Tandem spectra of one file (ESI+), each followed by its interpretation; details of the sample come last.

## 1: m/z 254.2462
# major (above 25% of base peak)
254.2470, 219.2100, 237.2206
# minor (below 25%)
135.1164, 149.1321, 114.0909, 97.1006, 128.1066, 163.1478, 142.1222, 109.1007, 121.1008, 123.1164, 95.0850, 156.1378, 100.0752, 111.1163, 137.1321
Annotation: Ion C16H32NO+, likely [M+H]+ of C16H31NO; structure open. Likely class: Fatty Acyls. tR 24.2 min.
Peak formulas, by exact mass: 95.0850 C7H11+ (loss of C9H21NO) | 97.1006 C7H13+ (loss of C9H19NO) | 100.0752 C5H10NO+ (loss of C11H22) | 109.1007 C8H13+ (loss of C8H19NO) | 111.1163 C8H15+ (loss of C8H17NO) | 114.0909 C6H12NO+ (loss of C10H20) | 121.1008 C9H13+ (loss of C7H19NO) | 123.1164 C9H15+ (loss of C7H17NO) | 128.1066 C7H14NO+ (loss of C9H18) | 135.1164 C10H15+ (loss of C6H17NO) | 137.1321 C10H17+ (loss of C6H15NO) | 142.1222 C8H16NO+ (loss of C8H16) | 156.1378 C9H18NO+ (loss of C7H14) | 219.2100 C16H27+ (loss of H2O + NH3) | 237.2206 C16H29O+ (loss of NH3) | 254.2470 C16H32NO+ (precursor)

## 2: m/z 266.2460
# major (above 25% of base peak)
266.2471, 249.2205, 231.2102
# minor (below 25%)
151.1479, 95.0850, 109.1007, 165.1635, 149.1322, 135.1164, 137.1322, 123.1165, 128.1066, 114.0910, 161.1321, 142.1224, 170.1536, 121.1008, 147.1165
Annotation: Composition C17H32NO+; not identified further. tR 19.0 min.
Peak formulas, by exact mass: 95.0850 C7H11+ (loss of C10H21NO) | 109.1007 C8H13+ (loss of C9H19NO) | 114.0910 C6H12NO+ (loss of C11H20) | 121.1008 C9H13+ (loss of C8H19NO) | 123.1165 C9H15+ (loss of C8H17NO) | 128.1066 C7H14NO+ (loss of C10H18) | 135.1164 C10H15+ (loss of C7H17NO) | 137.1322 C10H17+ (loss of C7H15NO) | 142.1224 C8H16NO+ (loss of C9H16) | 149.1322 C11H17+ (loss of C6H15NO) | 151.1479 C11H19+ (loss of C6H13NO) | 165.1635 C12H21+ (loss of C5H11NO) | 170.1536 C10H20NO+ (loss of C7H12) | 231.2102 C17H27+ (loss of H2O + NH3) | 249.2205 C17H29O+ (loss of NH3) | 266.2471 C17H32NO+ (precursor)

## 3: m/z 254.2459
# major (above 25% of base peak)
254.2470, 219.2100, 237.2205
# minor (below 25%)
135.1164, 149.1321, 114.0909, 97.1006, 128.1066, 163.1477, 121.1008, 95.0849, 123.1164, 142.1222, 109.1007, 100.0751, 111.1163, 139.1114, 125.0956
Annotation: Ion C16H32NO+, likely [M+H]+ of C16H31NO; structure open. Likely class: Fatty Acyls. tR 20.6 min.
Peak formulas, by exact mass: 95.0849 C7H11+ (loss of C9H21NO) | 97.1006 C7H13+ (loss of C9H19NO) | 100.0751 C5H10NO+ (loss of C11H22) | 109.1007 C8H13+ (loss of C8H19NO) | 111.1163 C8H15+ (loss of C8H17NO) | 114.0909 C6H12NO+ (loss of C10H20) | 121.1008 C9H13+ (loss of C7H19NO) | 123.1164 C9H15+ (loss of C7H17NO) | 125.0956 C8H13O+ (loss of C8H19N) | 128.1066 C7H14NO+ (loss of C9H18) | 135.1164 C10H15+ (loss of C6H17NO) | 139.1114 C9H15O+ (loss of C7H17N) | 142.1222 C8H16NO+ (loss of C8H16) | 219.2100 C16H27+ (loss of H2O + NH3) | 237.2205 C16H29O+ (loss of NH3) | 254.2470 C16H32NO+ (precursor)

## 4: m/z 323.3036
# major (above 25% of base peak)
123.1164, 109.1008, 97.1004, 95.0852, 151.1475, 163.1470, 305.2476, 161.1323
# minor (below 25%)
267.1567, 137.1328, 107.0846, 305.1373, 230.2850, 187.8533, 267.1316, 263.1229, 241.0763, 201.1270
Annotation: Composition C20H39N2O+; not identified further. tR 18.4 min.
Peak formulas, by exact mass: 95.0852 C7H11+ | 97.1004 C7H13+ | 107.0846 C8H11+ | 109.1008 C8H13+ | 123.1164 C9H15+ | 137.1328 C10H17+ (loss of C10H22N2O) | 151.1475 C11H19+ (loss of C9H20N2O) | 161.1323 C12H17+ (loss of C8H22N2O) | 163.1470 C12H19+ (loss of C8H20N2O)

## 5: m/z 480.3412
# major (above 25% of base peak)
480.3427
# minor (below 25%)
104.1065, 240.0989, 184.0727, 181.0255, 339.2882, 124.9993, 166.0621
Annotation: Ion C24H51NO6P+, likely [M+H]+ of C24H50NO6P; structure open. Likely class: Glycerophospholipids. tR 20.9 min.
Peak formulas, by exact mass: 104.1065 C5H14NO+ | 124.9993 C2H6O4P+ | 181.0255 C5H10O5P+ | 184.0727 C5H15NO4P+ | 240.0989 C8H19NO5P+ | 339.2882 C21H39O3+ (loss of C3H12NO3P) | 480.3427 C24H51NO6P+ (precursor)

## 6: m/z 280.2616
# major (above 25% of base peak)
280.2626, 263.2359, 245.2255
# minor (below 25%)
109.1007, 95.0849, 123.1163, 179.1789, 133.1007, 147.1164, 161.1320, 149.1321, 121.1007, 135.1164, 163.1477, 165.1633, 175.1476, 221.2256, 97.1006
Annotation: Composition C18H34NO+; not identified further. Likely class: Fatty Acyls. tR 23.5 min.
Peak formulas, by exact mass: 95.0849 C7H11+ (loss of C11H23NO) | 97.1006 C7H13+ (loss of C11H21NO) | 109.1007 C8H13+ (loss of C10H21NO) | 121.1007 C9H13+ (loss of C9H21NO) | 123.1163 C9H15+ (loss of C9H19NO) | 133.1007 C10H13+ (loss of C8H21NO) | 135.1164 C10H15+ (loss of C8H19NO) | 147.1164 C11H15+ (loss of C7H19NO) | 149.1321 C11H17+ (loss of C7H17NO) | 163.1477 C12H19+ (loss of C6H15NO) | 165.1633 C12H21+ (loss of C6H13NO) | 179.1789 C13H23+ (loss of C5H11NO) | 221.2256 C16H29+ (loss of C2H5NO) | 245.2255 C18H29+ (loss of H2O + NH3) | 263.2359 C18H31O+ (loss of NH3) | 280.2626 C18H34NO+ (precursor)

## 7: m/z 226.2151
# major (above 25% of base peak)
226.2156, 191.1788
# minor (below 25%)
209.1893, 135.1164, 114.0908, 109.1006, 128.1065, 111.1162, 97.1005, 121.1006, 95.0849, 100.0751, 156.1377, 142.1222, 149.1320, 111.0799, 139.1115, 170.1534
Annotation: Composition C14H28NO+; not identified further. Likely class: Fatty Acyls. tR 21.0 min.
Peak formulas, by exact mass: 95.0849 C7H11+ (loss of C7H17NO) | 97.1005 C7H13+ (loss of C7H15NO) | 100.0751 C5H10NO+ (loss of C9H18) | 109.1006 C8H13+ (loss of C6H15NO) | 111.0799 C7H11O+ (loss of C7H17N) | 111.1162 C8H15+ (loss of C6H13NO) | 114.0908 C6H12NO+ (loss of C8H16) | 121.1006 C9H13+ (loss of C5H15NO) | 128.1065 C7H14NO+ (loss of C7H14) | 139.1115 C9H15O+ (loss of C5H13N) | 142.1222 C8H16NO+ (loss of C6H12) | 149.1320 C11H17+ (loss of C3H11NO) | 156.1377 C9H18NO+ (loss of C5H10) | 170.1534 C10H20NO+ (loss of C4H8) | 191.1788 C14H23+ (loss of H2O + NH3) | 209.1893 C14H25O+ (loss of NH3) | 226.2156 C14H28NO+ (precursor)

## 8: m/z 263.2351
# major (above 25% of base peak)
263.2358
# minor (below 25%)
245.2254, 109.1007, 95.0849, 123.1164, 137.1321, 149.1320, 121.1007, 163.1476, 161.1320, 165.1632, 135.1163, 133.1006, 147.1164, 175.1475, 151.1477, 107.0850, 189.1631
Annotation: Composition C18H31O+; not identified further. Likely class: Fatty Acyls. tR 22.4 min.
Peak formulas, by exact mass: 95.0849 C7H11+ (loss of C11H20O) | 107.0850 C8H11+ (loss of C10H20O) | 109.1007 C8H13+ (loss of C10H18O) | 121.1007 C9H13+ (loss of C9H18O) | 123.1164 C9H15+ (loss of C9H16O) | 133.1006 C10H13+ (loss of C8H18O) | 135.1163 C10H15+ (loss of C8H16O) | 137.1321 C10H17+ (loss of C8H14O) | 147.1164 C11H15+ (loss of C7H16O) | 149.1320 C11H17+ (loss of C7H14O) | 151.1477 C11H19+ (loss of C7H12O) | 161.1320 C12H17+ (loss of C6H14O) | 163.1476 C12H19+ (loss of C6H12O) | 165.1632 C12H21+ (loss of C6H10O) | 175.1475 C13H19+ (loss of C5H12O) | 189.1631 C14H21+ (loss of C4H10O) | 245.2254 C18H29+ (loss of H2O) | 263.2358 C18H31O+ (precursor)

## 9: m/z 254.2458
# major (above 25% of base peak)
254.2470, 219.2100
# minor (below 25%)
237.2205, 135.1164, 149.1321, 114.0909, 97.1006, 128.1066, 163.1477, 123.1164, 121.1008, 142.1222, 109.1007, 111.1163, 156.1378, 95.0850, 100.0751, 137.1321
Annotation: Ion C16H32NO+, likely [M+H]+ of C16H31NO; structure open. Likely class: Fatty Acyls. tR 21.7 min.
Peak formulas, by exact mass: 95.0850 C7H11+ (loss of C9H21NO) | 97.1006 C7H13+ (loss of C9H19NO) | 100.0751 C5H10NO+ (loss of C11H22) | 109.1007 C8H13+ (loss of C8H19NO) | 111.1163 C8H15+ (loss of C8H17NO) | 114.0909 C6H12NO+ (loss of C10H20) | 121.1008 C9H13+ (loss of C7H19NO) | 123.1164 C9H15+ (loss of C7H17NO) | 128.1066 C7H14NO+ (loss of C9H18) | 135.1164 C10H15+ (loss of C6H17NO) | 137.1321 C10H17+ (loss of C6H15NO) | 142.1222 C8H16NO+ (loss of C8H16) | 156.1378 C9H18NO+ (loss of C7H14) | 219.2100 C16H27+ (loss of H2O + NH3) | 237.2205 C16H29O+ (loss of NH3) | 254.2470 C16H32NO+ (precursor)

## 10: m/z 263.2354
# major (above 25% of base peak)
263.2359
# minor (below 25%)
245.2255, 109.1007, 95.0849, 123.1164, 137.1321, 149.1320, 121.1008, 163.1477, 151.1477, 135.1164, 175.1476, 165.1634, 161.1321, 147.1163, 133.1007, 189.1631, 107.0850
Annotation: Composition C18H31O+; not identified further. Likely class: Fatty Acyls. tR 21.1 min.
Peak formulas, by exact mass: 95.0849 C7H11+ (loss of C11H20O) | 107.0850 C8H11+ (loss of C10H20O) | 109.1007 C8H13+ (loss of C10H18O) | 121.1008 C9H13+ (loss of C9H18O) | 123.1164 C9H15+ (loss of C9H16O) | 133.1007 C10H13+ (loss of C8H18O) | 135.1164 C10H15+ (loss of C8H16O) | 137.1321 C10H17+ (loss of C8H14O) | 147.1163 C11H15+ (loss of C7H16O) | 149.1320 C11H17+ (loss of C7H14O) | 151.1477 C11H19+ (loss of C7H12O) | 161.1321 C12H17+ (loss of C6H14O) | 163.1477 C12H19+ (loss of C6H12O) | 165.1634 C12H21+ (loss of C6H10O) | 175.1476 C13H19+ (loss of C5H12O) | 189.1631 C14H21+ (loss of C4H10O) | 245.2255 C18H29+ (loss of H2O) | 263.2359 C18H31O+ (precursor)

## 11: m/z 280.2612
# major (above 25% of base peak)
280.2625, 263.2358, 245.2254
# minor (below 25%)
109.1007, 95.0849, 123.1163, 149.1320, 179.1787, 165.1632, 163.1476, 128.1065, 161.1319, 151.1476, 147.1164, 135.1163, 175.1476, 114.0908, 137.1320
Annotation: Composition C18H34NO+; not identified further. tR 22.4 min.
Peak formulas, by exact mass: 95.0849 C7H11+ (loss of C11H23NO) | 109.1007 C8H13+ (loss of C10H21NO) | 114.0908 C6H12NO+ (loss of C12H22) | 123.1163 C9H15+ (loss of C9H19NO) | 128.1065 C7H14NO+ (loss of C11H20) | 135.1163 C10H15+ (loss of C8H19NO) | 137.1320 C10H17+ (loss of C8H17NO) | 147.1164 C11H15+ (loss of C7H19NO) | 149.1320 C11H17+ (loss of C7H17NO) | 151.1476 C11H19+ (loss of C7H15NO) | 163.1476 C12H19+ (loss of C6H15NO) | 165.1632 C12H21+ (loss of C6H13NO) | 179.1787 C13H23+ (loss of C5H11NO) | 245.2254 C18H29+ (loss of H2O + NH3) | 263.2358 C18H31O+ (loss of NH3) | 280.2625 C18H34NO+ (precursor)

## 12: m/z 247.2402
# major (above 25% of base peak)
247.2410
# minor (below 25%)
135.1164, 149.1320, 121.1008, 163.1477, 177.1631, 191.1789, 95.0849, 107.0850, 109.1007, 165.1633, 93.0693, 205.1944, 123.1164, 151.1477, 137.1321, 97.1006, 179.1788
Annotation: Composition C18H31+; not identified further. tR 24.4 min.
Peak formulas, by exact mass: 93.0693 C7H9+ (loss of C11H22) | 95.0849 C7H11+ (loss of C11H20) | 97.1006 C7H13+ (loss of C11H18) | 107.0850 C8H11+ (loss of C10H20) | 109.1007 C8H13+ (loss of C10H18) | 121.1008 C9H13+ (loss of C9H18) | 123.1164 C9H15+ (loss of C9H16) | 135.1164 C10H15+ (loss of C8H16) | 137.1321 C10H17+ (loss of C8H14) | 149.1320 C11H17+ (loss of C7H14) | 151.1477 C11H19+ (loss of C7H12) | 163.1477 C12H19+ (loss of C6H12) | 165.1633 C12H21+ (loss of C6H10) | 177.1631 C13H21+ (loss of C5H10) | 179.1788 C13H23+ (loss of C5H8) | 191.1789 C14H23+ (loss of C4H8) | 205.1944 C15H25+ (loss of C3H6) | 247.2410 C18H31+ (precursor)

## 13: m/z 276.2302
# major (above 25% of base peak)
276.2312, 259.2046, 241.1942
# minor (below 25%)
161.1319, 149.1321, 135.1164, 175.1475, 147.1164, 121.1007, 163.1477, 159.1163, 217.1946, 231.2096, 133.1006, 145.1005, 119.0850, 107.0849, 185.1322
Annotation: Composition C18H30NO+; not identified further. tR 17.8 min.
Peak formulas, by exact mass: 107.0849 C8H11+ (loss of C10H19NO) | 119.0850 C9H11+ (loss of C9H19NO) | 121.1007 C9H13+ (loss of C9H17NO) | 133.1006 C10H13+ (loss of C8H17NO) | 135.1164 C10H15+ (loss of C8H15NO) | 145.1005 C11H13+ (loss of C7H17NO) | 147.1164 C11H15+ (loss of C7H15NO) | 149.1321 C11H17+ (loss of C7H13NO) | 159.1163 C12H15+ (loss of C6H15NO) | 161.1319 C12H17+ (loss of C6H13NO) | 163.1477 C12H19+ (loss of C6H11NO) | 175.1475 C13H19+ (loss of C5H11NO) | 217.1946 C16H25+ (loss of C2H5NO) | 231.2096 C17H27+ (loss of CH3NO) | 241.1942 C18H25+ (loss of H2O + NH3) | 259.2046 C18H27O+ (loss of NH3) | 276.2312 C18H30NO+ (precursor)

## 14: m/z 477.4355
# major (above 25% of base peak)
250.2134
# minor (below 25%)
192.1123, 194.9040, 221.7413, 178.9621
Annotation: No confident match or formula. tR 18.4 min.

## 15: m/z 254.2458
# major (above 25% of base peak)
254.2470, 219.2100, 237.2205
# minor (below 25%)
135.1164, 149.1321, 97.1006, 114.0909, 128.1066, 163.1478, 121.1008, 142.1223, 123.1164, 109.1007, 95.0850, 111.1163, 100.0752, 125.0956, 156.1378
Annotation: Ion C16H32NO+, likely [M+H]+ of C16H31NO; structure open. Likely class: Fatty Acyls. tR 19.6 min.
Peak formulas, by exact mass: 95.0850 C7H11+ (loss of C9H21NO) | 97.1006 C7H13+ (loss of C9H19NO) | 100.0752 C5H10NO+ (loss of C11H22) | 109.1007 C8H13+ (loss of C8H19NO) | 111.1163 C8H15+ (loss of C8H17NO) | 114.0909 C6H12NO+ (loss of C10H20) | 121.1008 C9H13+ (loss of C7H19NO) | 123.1164 C9H15+ (loss of C7H17NO) | 125.0956 C8H13O+ (loss of C8H19N) | 128.1066 C7H14NO+ (loss of C9H18) | 135.1164 C10H15+ (loss of C6H17NO) | 142.1223 C8H16NO+ (loss of C8H16) | 156.1378 C9H18NO+ (loss of C7H14) | 219.2100 C16H27+ (loss of H2O + NH3) | 237.2205 C16H29O+ (loss of NH3) | 254.2470 C16H32NO+ (precursor)

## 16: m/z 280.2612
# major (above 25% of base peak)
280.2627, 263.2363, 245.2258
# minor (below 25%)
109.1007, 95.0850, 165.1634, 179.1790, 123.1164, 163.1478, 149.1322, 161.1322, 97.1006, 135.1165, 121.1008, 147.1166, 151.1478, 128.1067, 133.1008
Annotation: Composition C18H34NO+; not identified further. Likely class: Fatty Acyls. tR 20.4 min.
Peak formulas, by exact mass: 95.0850 C7H11+ (loss of C11H23NO) | 97.1006 C7H13+ (loss of C11H21NO) | 109.1007 C8H13+ (loss of C10H21NO) | 121.1008 C9H13+ (loss of C9H21NO) | 123.1164 C9H15+ (loss of C9H19NO) | 128.1067 C7H14NO+ (loss of C11H20) | 133.1008 C10H13+ (loss of C8H21NO) | 135.1165 C10H15+ (loss of C8H19NO) | 147.1166 C11H15+ (loss of C7H19NO) | 149.1322 C11H17+ (loss of C7H17NO) | 151.1478 C11H19+ (loss of C7H15NO) | 163.1478 C12H19+ (loss of C6H15NO) | 165.1634 C12H21+ (loss of C6H13NO) | 179.1790 C13H23+ (loss of C5H11NO) | 245.2258 C18H29+ (loss of H2O + NH3) | 263.2363 C18H31O+ (loss of NH3) | 280.2627 C18H34NO+ (precursor)

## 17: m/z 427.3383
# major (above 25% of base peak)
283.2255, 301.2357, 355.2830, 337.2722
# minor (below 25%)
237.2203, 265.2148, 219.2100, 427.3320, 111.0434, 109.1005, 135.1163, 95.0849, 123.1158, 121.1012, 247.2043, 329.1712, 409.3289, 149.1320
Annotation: Ion C25H47O5+, likely [M+H]+ of C25H46O5; structure open. tR 19.4 min.
Peak formulas, by exact mass: 95.0849 C7H11+ | 109.1005 C8H13+ | 111.0434 C6H7O2+ | 121.1012 C9H13+ | 123.1158 C9H15+ | 135.1163 C10H15+ | 219.2100 C16H27+ | 237.2203 C16H29O+ (loss of C9H18O4) | 265.2148 C17H29O2+ (loss of C8H18O3) | 283.2255 C17H31O3+ (loss of C8H16O2) | 301.2357 C17H33O4+ (loss of C8H14O) | 337.2722 C21H37O3+ (loss of C4H10O2) | 355.2830 C21H39O4+ (loss of C4H8O)

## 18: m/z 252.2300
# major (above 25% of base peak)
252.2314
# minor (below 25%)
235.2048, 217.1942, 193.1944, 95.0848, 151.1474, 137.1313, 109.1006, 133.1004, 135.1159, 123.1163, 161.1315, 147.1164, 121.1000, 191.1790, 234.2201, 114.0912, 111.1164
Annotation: Composition C16H30NO+; not identified further. Likely class: Fatty Acyls. tR 18.7 min.
Peak formulas, by exact mass: 95.0848 C7H11+ (loss of C9H19NO) | 109.1006 C8H13+ (loss of C8H17NO) | 121.1000 C9H13+ (loss of C7H17NO) | 123.1163 C9H15+ (loss of C7H15NO) | 133.1004 C10H13+ (loss of C6H17NO) | 135.1159 C10H15+ (loss of C6H15NO) | 137.1313 C10H17+ (loss of C6H13NO) | 151.1474 C11H19+ (loss of C5H11NO) | 191.1790 C14H23+ (loss of C2H7NO) | 193.1944 C14H25+ (loss of C2H5NO) | 217.1942 C16H25+ (loss of H2O + NH3) | 234.2201 C16H28N+ (loss of H2O) | 235.2048 C16H27O+ (loss of NH3) | 252.2314 C16H30NO+ (precursor)

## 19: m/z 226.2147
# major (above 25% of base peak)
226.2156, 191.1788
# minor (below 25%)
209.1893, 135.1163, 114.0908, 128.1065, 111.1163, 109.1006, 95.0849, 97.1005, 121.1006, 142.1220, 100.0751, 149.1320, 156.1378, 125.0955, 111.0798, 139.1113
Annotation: Composition C14H28NO+; not identified further. Likely class: Fatty Acyls. tR 20.0 min.
Peak formulas, by exact mass: 95.0849 C7H11+ (loss of C7H17NO) | 97.1005 C7H13+ (loss of C7H15NO) | 100.0751 C5H10NO+ (loss of C9H18) | 109.1006 C8H13+ (loss of C6H15NO) | 111.0798 C7H11O+ (loss of C7H17N) | 111.1163 C8H15+ (loss of C6H13NO) | 114.0908 C6H12NO+ (loss of C8H16) | 121.1006 C9H13+ (loss of C5H15NO) | 125.0955 C8H13O+ (loss of C6H15N) | 128.1065 C7H14NO+ (loss of C7H14) | 139.1113 C9H15O+ (loss of C5H13N) | 142.1220 C8H16NO+ (loss of C6H12) | 149.1320 C11H17+ (loss of C3H11NO) | 156.1378 C9H18NO+ (loss of C5H10) | 191.1788 C14H23+ (loss of H2O + NH3) | 209.1893 C14H25O+ (loss of NH3) | 226.2156 C14H28NO+ (precursor)

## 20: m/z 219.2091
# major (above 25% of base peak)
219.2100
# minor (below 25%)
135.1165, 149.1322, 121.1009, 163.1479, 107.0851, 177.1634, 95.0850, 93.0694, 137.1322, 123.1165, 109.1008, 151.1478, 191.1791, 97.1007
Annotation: Composition C16H27+; not identified further. tR 19.7 min.
Peak formulas, by exact mass: 93.0694 C7H9+ (loss of C9H18) | 95.0850 C7H11+ (loss of C9H16) | 107.0851 C8H11+ (loss of C8H16) | 109.1008 C8H13+ (loss of C8H14) | 121.1009 C9H13+ (loss of C7H14) | 123.1165 C9H15+ (loss of C7H12) | 135.1165 C10H15+ (loss of C6H12) | 137.1322 C10H17+ (loss of C6H10) | 149.1322 C11H17+ (loss of C5H10) | 151.1478 C11H19+ (loss of C5H8) | 163.1479 C12H19+ (loss of C4H8) | 177.1634 C13H21+ (loss of C3H6) | 191.1791 C14H23+ (loss of C2H4) | 219.2100 C16H27+ (precursor)

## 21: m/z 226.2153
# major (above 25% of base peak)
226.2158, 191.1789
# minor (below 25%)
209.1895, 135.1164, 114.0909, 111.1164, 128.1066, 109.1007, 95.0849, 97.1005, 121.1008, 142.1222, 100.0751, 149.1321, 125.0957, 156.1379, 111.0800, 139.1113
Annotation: Composition C14H28NO+; not identified further. Likely class: Fatty Acyls. tR 24.3 min.
Peak formulas, by exact mass: 95.0849 C7H11+ (loss of C7H17NO) | 97.1005 C7H13+ (loss of C7H15NO) | 100.0751 C5H10NO+ (loss of C9H18) | 109.1007 C8H13+ (loss of C6H15NO) | 111.0800 C7H11O+ (loss of C7H17N) | 111.1164 C8H15+ (loss of C6H13NO) | 114.0909 C6H12NO+ (loss of C8H16) | 121.1008 C9H13+ (loss of C5H15NO) | 125.0957 C8H13O+ (loss of C6H15N) | 128.1066 C7H14NO+ (loss of C7H14) | 139.1113 C9H15O+ (loss of C5H13N) | 142.1222 C8H16NO+ (loss of C6H12) | 149.1321 C11H17+ (loss of C3H11NO) | 156.1379 C9H18NO+ (loss of C5H10) | 191.1789 C14H23+ (loss of H2O + NH3) | 209.1895 C14H25O+ (loss of NH3) | 226.2158 C14H28NO+ (precursor)

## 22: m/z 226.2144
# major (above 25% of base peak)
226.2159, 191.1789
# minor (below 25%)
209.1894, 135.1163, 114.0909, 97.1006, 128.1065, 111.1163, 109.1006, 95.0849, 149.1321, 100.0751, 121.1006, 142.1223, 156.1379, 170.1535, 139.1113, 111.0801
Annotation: Composition C14H28NO+; not identified further. Likely class: Fatty Acyls. tR 22.5 min.
Peak formulas, by exact mass: 95.0849 C7H11+ (loss of C7H17NO) | 97.1006 C7H13+ (loss of C7H15NO) | 100.0751 C5H10NO+ (loss of C9H18) | 109.1006 C8H13+ (loss of C6H15NO) | 111.0801 C7H11O+ (loss of C7H17N) | 111.1163 C8H15+ (loss of C6H13NO) | 114.0909 C6H12NO+ (loss of C8H16) | 121.1006 C9H13+ (loss of C5H15NO) | 128.1065 C7H14NO+ (loss of C7H14) | 139.1113 C9H15O+ (loss of C5H13N) | 142.1223 C8H16NO+ (loss of C6H12) | 149.1321 C11H17+ (loss of C3H11NO) | 156.1379 C9H18NO+ (loss of C5H10) | 170.1535 C10H20NO+ (loss of C4H8) | 191.1789 C14H23+ (loss of H2O + NH3) | 209.1894 C14H25O+ (loss of NH3) | 226.2159 C14H28NO+ (precursor)

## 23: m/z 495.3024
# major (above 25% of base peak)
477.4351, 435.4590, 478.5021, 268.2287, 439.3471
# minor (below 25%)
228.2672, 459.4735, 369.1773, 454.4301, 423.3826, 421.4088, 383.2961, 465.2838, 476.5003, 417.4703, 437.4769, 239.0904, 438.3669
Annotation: Unknown. tR 24.1 min.

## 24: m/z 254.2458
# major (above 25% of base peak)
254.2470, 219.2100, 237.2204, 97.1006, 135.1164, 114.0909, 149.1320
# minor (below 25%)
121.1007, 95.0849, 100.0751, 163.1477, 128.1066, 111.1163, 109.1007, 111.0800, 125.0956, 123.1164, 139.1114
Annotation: Ion C16H32NO+, likely [M+H]+ of C16H31NO; structure open. Likely class: Fatty Acyls. tR 23.1 min.
Peak formulas, by exact mass: 95.0849 C7H11+ (loss of C9H21NO) | 97.1006 C7H13+ (loss of C9H19NO) | 100.0751 C5H10NO+ (loss of C11H22) | 109.1007 C8H13+ (loss of C8H19NO) | 111.0800 C7H11O+ (loss of C9H21N) | 111.1163 C8H15+ (loss of C8H17NO) | 114.0909 C6H12NO+ (loss of C10H20) | 121.1007 C9H13+ (loss of C7H19NO) | 123.1164 C9H15+ (loss of C7H17NO) | 125.0956 C8H13O+ (loss of C8H19N) | 128.1066 C7H14NO+ (loss of C9H18) | 135.1164 C10H15+ (loss of C6H17NO) | 139.1114 C9H15O+ (loss of C7H17N) | 219.2100 C16H27+ (loss of H2O + NH3) | 237.2204 C16H29O+ (loss of NH3) | 254.2470 C16H32NO+ (precursor)

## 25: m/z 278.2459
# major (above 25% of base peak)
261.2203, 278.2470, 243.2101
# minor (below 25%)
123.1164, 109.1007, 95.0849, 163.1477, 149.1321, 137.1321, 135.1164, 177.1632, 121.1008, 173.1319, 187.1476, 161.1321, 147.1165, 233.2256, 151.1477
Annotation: Composition C18H32NO+; not identified further. tR 19.1 min.
Peak formulas, by exact mass: 95.0849 C7H11+ (loss of C11H21NO) | 109.1007 C8H13+ (loss of C10H19NO) | 121.1008 C9H13+ (loss of C9H19NO) | 123.1164 C9H15+ (loss of C9H17NO) | 135.1164 C10H15+ (loss of C8H17NO) | 137.1321 C10H17+ (loss of C8H15NO) | 147.1165 C11H15+ (loss of C7H17NO) | 149.1321 C11H17+ (loss of C7H15NO) | 151.1477 C11H19+ (loss of C7H13NO) | 161.1321 C12H17+ (loss of C6H15NO) | 163.1477 C12H19+ (loss of C6H13NO) | 177.1632 C13H21+ (loss of C5H11NO) | 233.2256 C17H29+ (loss of CH3NO) | 243.2101 C18H27+ (loss of H2O + NH3) | 261.2203 C18H29O+ (loss of NH3) | 278.2470 C18H32NO+ (precursor)

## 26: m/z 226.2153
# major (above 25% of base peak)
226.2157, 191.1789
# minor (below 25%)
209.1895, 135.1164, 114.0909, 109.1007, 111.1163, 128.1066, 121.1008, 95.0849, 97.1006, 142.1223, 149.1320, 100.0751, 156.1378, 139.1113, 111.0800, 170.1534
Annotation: Composition C14H28NO+; not identified further. Likely class: Fatty Acyls. tR 17.7 min.
Peak formulas, by exact mass: 95.0849 C7H11+ (loss of C7H17NO) | 97.1006 C7H13+ (loss of C7H15NO) | 100.0751 C5H10NO+ (loss of C9H18) | 109.1007 C8H13+ (loss of C6H15NO) | 111.0800 C7H11O+ (loss of C7H17N) | 111.1163 C8H15+ (loss of C6H13NO) | 114.0909 C6H12NO+ (loss of C8H16) | 121.1008 C9H13+ (loss of C5H15NO) | 128.1066 C7H14NO+ (loss of C7H14) | 139.1113 C9H15O+ (loss of C5H13N) | 142.1223 C8H16NO+ (loss of C6H12) | 149.1320 C11H17+ (loss of C3H11NO) | 156.1378 C9H18NO+ (loss of C5H10) | 170.1534 C10H20NO+ (loss of C4H8) | 191.1789 C14H23+ (loss of H2O + NH3) | 209.1895 C14H25O+ (loss of NH3) | 226.2157 C14H28NO+ (precursor)

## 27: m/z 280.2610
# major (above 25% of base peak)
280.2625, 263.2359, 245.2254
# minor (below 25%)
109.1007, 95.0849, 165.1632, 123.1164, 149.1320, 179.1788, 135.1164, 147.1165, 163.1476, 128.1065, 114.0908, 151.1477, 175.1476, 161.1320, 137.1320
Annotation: Composition C18H34NO+; not identified further. tR 21.3 min.
Peak formulas, by exact mass: 95.0849 C7H11+ (loss of C11H23NO) | 109.1007 C8H13+ (loss of C10H21NO) | 114.0908 C6H12NO+ (loss of C12H22) | 123.1164 C9H15+ (loss of C9H19NO) | 128.1065 C7H14NO+ (loss of C11H20) | 135.1164 C10H15+ (loss of C8H19NO) | 137.1320 C10H17+ (loss of C8H17NO) | 147.1165 C11H15+ (loss of C7H19NO) | 149.1320 C11H17+ (loss of C7H17NO) | 151.1477 C11H19+ (loss of C7H15NO) | 163.1476 C12H19+ (loss of C6H15NO) | 165.1632 C12H21+ (loss of C6H13NO) | 179.1788 C13H23+ (loss of C5H11NO) | 245.2254 C18H29+ (loss of H2O + NH3) | 263.2359 C18H31O+ (loss of NH3) | 280.2625 C18H34NO+ (precursor)

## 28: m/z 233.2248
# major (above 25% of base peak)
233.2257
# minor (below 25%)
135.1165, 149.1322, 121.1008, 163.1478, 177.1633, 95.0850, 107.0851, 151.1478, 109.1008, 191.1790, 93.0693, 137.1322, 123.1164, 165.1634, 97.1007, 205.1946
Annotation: Composition C17H29+; not identified further. tR 22.2 min.
Peak formulas, by exact mass: 93.0693 C7H9+ (loss of C10H20) | 95.0850 C7H11+ (loss of C10H18) | 97.1007 C7H13+ (loss of C10H16) | 107.0851 C8H11+ (loss of C9H18) | 109.1008 C8H13+ (loss of C9H16) | 121.1008 C9H13+ (loss of C8H16) | 123.1164 C9H15+ (loss of C8H14) | 135.1165 C10H15+ (loss of C7H14) | 137.1322 C10H17+ (loss of C7H12) | 149.1322 C11H17+ (loss of C6H12) | 151.1478 C11H19+ (loss of C6H10) | 163.1478 C12H19+ (loss of C5H10) | 165.1634 C12H21+ (loss of C5H8) | 177.1633 C13H21+ (loss of C4H8) | 191.1790 C14H23+ (loss of C3H6) | 205.1946 C15H25+ (loss of C2H4) | 233.2257 C17H29+ (precursor)

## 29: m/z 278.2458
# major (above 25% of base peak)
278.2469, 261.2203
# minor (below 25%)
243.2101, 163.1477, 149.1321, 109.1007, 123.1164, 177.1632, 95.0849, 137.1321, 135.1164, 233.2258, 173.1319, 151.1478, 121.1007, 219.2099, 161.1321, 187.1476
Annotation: Composition C18H32NO+; not identified further. tR 21.2 min.
Peak formulas, by exact mass: 95.0849 C7H11+ (loss of C11H21NO) | 109.1007 C8H13+ (loss of C10H19NO) | 121.1007 C9H13+ (loss of C9H19NO) | 123.1164 C9H15+ (loss of C9H17NO) | 135.1164 C10H15+ (loss of C8H17NO) | 137.1321 C10H17+ (loss of C8H15NO) | 149.1321 C11H17+ (loss of C7H15NO) | 151.1478 C11H19+ (loss of C7H13NO) | 161.1321 C12H17+ (loss of C6H15NO) | 163.1477 C12H19+ (loss of C6H13NO) | 177.1632 C13H21+ (loss of C5H11NO) | 219.2099 C16H27+ (loss of C2H5NO) | 233.2258 C17H29+ (loss of CH3NO) | 243.2101 C18H27+ (loss of H2O + NH3) | 261.2203 C18H29O+ (loss of NH3) | 278.2469 C18H32NO+ (precursor)

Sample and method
Sample origin: Homo sapiens
Acquired on: LTQ Orbitrap Velos
Treatment: MERS-CoV delta4b mutant infection
Method: lipidomics, positive mode
Material: Calu-3 2B4 cells
Time: 24 hours
Title: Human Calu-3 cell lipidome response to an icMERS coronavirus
